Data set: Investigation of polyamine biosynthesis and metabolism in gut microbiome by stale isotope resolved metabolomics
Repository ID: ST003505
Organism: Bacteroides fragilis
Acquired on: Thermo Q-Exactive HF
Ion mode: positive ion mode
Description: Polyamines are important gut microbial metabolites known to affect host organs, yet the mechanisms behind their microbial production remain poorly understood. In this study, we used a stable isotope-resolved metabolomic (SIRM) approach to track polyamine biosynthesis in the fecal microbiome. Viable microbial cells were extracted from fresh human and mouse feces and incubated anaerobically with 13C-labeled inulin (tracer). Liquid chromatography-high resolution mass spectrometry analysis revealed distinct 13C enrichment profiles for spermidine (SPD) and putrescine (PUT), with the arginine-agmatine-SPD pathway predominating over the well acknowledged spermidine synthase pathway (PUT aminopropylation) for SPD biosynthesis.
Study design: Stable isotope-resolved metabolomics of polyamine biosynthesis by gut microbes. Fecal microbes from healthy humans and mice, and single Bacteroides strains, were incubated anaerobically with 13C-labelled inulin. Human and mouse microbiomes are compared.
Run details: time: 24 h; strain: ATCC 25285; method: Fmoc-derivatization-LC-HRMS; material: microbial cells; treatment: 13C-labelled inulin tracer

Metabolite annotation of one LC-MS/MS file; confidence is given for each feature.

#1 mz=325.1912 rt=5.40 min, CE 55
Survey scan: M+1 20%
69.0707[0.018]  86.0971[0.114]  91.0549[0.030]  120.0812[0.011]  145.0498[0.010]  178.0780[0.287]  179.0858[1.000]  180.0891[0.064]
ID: The ion is C20H25N2O2+. Class: Fluorenes. Estimated probability 1.00.
Fragment ions: 179.0858: C14H11+ | 178.0780: C14H10+• | 86.0971: C5H12N+

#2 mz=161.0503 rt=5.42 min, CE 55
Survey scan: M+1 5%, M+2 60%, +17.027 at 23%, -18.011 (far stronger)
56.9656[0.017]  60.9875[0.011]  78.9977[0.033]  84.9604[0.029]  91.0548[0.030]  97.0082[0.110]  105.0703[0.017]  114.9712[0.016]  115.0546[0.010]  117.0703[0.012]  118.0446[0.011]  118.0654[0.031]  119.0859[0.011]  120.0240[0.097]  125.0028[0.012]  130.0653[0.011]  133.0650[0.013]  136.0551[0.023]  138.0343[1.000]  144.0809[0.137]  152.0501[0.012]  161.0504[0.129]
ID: No annotation.

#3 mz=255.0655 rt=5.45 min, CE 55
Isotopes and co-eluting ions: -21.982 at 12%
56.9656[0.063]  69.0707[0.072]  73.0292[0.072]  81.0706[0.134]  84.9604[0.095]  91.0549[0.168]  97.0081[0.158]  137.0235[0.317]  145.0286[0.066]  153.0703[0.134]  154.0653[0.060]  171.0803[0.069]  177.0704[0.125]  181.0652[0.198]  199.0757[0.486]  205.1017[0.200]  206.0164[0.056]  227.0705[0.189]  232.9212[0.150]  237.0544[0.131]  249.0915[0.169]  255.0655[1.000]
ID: The ion is C15H11O4+. Estimated probability 1.00.
Ranked candidates for C15H10O4 [M+H]+: 0.35 Daidzein, O=c1c(-c2ccc(O)cc2)coc2cc(O)ccc12 | 0.20 Hispidol, O=C1C(=Cc2ccc(O)cc2)Oc2cc(O)ccc21 | 0.03 O=C1C(=Cc2ccccc2O)Oc2cc(O)ccc21 | 0.42 not listed
Fragment ions: 255.0655: C15H11O4+ precursor | 227.0705: C14H11O3+ | 199.0757: C13H11O2+ | 181.0652: C13H9O+ | 177.0704: C14H9+ | 171.0803: C12H11O+ | 153.0703: C12H9+ | 145.0286: C9H5O2+ | 137.0235: C7H5O3+ | 91.0549: C7H7+ | 73.0292: C3H5O2+
